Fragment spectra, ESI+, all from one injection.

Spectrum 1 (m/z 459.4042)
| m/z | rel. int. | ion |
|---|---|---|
| 57.072 | 4 |  |
| 69.072 | 3 |  |
| 71.087 | 5 |  |
| 81.071 | 4 | C6H9+ |
| 83.087 | 6 | C6H11+ |
| 85.102 | 5 | C6H13+ |
| 93.070 | 4 |  |
| 95.086 | 5 | C7H11+ |
| 97.101 | 5 | C7H13+ |
| 107.087 | 4 |  |
| 109.102 | 4 |  |
| 111.118 | 3 |  |
| 121.101 | 4 |  |
| 123.116 | 2 |  |
| 135.118 | 6 | C10H15+ |
| 139.112 | 3 |  |
| 149.132 | 4 | C11H17+ |
| 163.149 | 5 | C12H19+ |
| 167.142 | 3 |  |
| 177.165 | 3 |  |
| 181.156 | 2 |  |
| 191.179 | 3 |  |
| 233.225 | 3 |  |
| 331.335 | 10 | C24H43+ |
| 349.345 | 17 | C24H45O+ |
| 367.353 | 4 |  |
| 423.380 | 15 |  |
| 441.394 | 100 | C27H53O4+ (loss of H2O) |
Call: The ion is C27H55O5+. Class: Fatty Acyls. Elutes at 551 s.

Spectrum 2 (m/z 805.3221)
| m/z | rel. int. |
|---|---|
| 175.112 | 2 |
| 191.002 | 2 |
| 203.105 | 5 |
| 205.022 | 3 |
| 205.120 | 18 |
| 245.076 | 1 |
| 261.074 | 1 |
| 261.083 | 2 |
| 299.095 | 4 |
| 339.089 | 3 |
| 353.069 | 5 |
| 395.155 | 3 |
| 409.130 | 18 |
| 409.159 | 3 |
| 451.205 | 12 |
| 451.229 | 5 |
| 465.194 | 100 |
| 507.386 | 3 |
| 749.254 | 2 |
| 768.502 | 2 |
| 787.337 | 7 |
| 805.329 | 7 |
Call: Unassigned. Elutes at 506 s.

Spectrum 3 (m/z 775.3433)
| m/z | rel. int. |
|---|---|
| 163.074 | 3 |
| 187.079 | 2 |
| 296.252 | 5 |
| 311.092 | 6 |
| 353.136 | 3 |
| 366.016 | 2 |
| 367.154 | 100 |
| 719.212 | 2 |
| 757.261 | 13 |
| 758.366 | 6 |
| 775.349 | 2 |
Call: Unknown. Elutes at 414 s.

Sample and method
Source given for the study: unidentified soil organisms
MS platform: TripleTOF 5600
Sample: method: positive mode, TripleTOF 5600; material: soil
Title: Nitrogen deposition soil samples
